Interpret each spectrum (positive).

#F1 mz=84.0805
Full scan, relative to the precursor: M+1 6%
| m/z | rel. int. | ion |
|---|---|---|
| 42.0337 | 100 | C2H4N+ loss of C3H6 |
| 43.0372 | 35 |  |
| 70.9575 | 32 |  |
Interpretation: Composition C5H10N+; not identified further. Possibly formed in the source. Estimated probability 0.99. Eluted at 1133 s. Energy setting: 50.

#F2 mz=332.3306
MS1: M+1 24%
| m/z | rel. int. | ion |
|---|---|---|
| 58.0650 | 34 | C3H8N+ |
| 91.0541 | 100 | C7H7+ |
| 240.2683 | 26 | C16H34N+ loss of C7H8 |
| 332.3307 | 80 | C23H42N+ (precursor) |
Interpretation: [M]+ of C23H42N: Benzyl-dimethyl-tetradecylammonium, CCCCCCCCCCCCCC[N+](C)(C)Cc1ccccc1, or an isomer much like it. Estimated probability 0.97. Eluted at 1133 s. Energy setting: 50.
Chance of each structure for C23H42N [M]+: Benzyl-dimethyl-tetradecylammonium, CCCCCCCCCCCCCC[N+](C)(C)Cc1ccccc1 (0.97) | something else (0.03)

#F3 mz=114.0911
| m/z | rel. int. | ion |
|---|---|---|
| 44.0494 | 100 | C2H6N+ loss of C4H6O |
| 58.0649 | 10 | C3H8N+ loss of C3H4O |
| 72.0809 | 31 | C4H10N+ loss of C2H2O |
| 83.0967 | 10 |  |
| 86.0601 | 13 | C4H8NO+ loss of C2H4 |
| 86.0968 | 11 | C5H12N+ loss of CO |
| 91.9489 | 8 |  |
| 114.0910 | 55 | C6H12NO+ (precursor) |
Interpretation: Composition C6H12NO+; not identified further. Estimated probability 0.97. Eluted at 1133 s. Energy setting: 50.

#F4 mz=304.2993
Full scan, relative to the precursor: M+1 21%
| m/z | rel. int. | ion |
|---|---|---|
| 58.0650 | 39 | C3H8N+ |
| 91.0541 | 100 | C7H7+ |
| 212.2373 | 23 | C14H30N+ loss of C7H8 |
| 304.2997 | 48 | C21H38N+ (precursor) |
Interpretation: Composition C21H38N+; not identified further. Likely class: Benzene and substituted derivatives. Estimated probability 1.00. Eluted at 1134 s. Energy setting: 50.

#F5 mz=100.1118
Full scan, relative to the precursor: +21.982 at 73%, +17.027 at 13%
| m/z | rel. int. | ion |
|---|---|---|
| 46.0746 | 13 |  |
| 55.0543 | 24 | C4H7+ loss of C2H7N |
| 83.0856 | 18 | C6H11+ loss of NH3 |
| 100.1119 | 100 | C6H14N+ (precursor) |
Interpretation: Composition C6H14N+; not identified further. Estimated probability 1.00. Eluted at 1134 s. Energy setting: 50.

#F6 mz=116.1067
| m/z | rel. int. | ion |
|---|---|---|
| 70.0649 | 100 | C4H8N+ loss of C2H6O |
| 72.0808 | 70 | C4H10N+ loss of C2H4O |
| 90.9522 | 19 |  |
| 116.1074 | 20 | C6H14NO+ (precursor) |
Interpretation: Composition C6H14NO+; not identified further. Estimated probability 1.00. Eluted at 1134 s. Energy setting: 50.

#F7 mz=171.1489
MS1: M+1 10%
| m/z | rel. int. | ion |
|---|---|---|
| 46.0651 | 100 | C2H8N+ |
| 55.0542 | 33 | C4H7+ |
| 72.0445 | 92 | C3H6NO+ loss of C6H13N |
| 89.0711 | 62 | C3H9N2O+ loss of C6H10 |
| 171.1492 | 72 | C9H19N2O+ (precursor) |
Interpretation: C9H18N2O, seen as [M+H]+; assigned to 3-Cyclohexyl-1,1-dimethylurea, CN(C)C(=O)NC1CCCCC1. Likely class: Organic carbonic acids and derivatives. Estimated probability 0.92. Eluted at 1136 s. Energy setting: 50.
Chance of each structure for C9H18N2O [M+H]+: 3-Cyclohexyl-1,1-dimethylurea, CN(C)C(=O)NC1CCCCC1 (0.92) | something else (0.08)

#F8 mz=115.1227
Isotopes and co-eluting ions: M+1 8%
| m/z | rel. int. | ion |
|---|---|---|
| 44.0495 | 13 | C2H6N+ loss of C4H9N |
| 55.0542 | 11 | C4H7+ loss of C2H8N2 |
| 70.0650 | 21 | C4H8N+ loss of C2H7N |
| 72.0807 | 100 | C4H10N+ loss of C2H5N |
| 87.0920 | 11 | C4H11N2+ loss of C2H4 |
| 115.1233 | 13 | C6H15N2+ (precursor) |
Interpretation: Ion C6H15N2+, likely [M+H]+ of C6H14N2; structure open. Estimated probability 0.74. Eluted at 1136 s. Energy setting: 50.
Chance of each structure for C6H14N2 [M+H]+: 2,4,5-trimethylimidazolidine, CC1NC(C)C(C)N1 (0.05) | 2-methyl-1,3-diazepane, CC1NCCCCN1 (0.04) | N'-ethenylbutane-1,4-diamine, C=CNCCCCN (0.04) | 2-(aziridin-1-yl)-2-methylpropan-1-amine, CC(C)(CN)N1CC1 (0.03) | something else (0.84)

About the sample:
Acquired on: Thermo Orbitrap Exploris 240
Run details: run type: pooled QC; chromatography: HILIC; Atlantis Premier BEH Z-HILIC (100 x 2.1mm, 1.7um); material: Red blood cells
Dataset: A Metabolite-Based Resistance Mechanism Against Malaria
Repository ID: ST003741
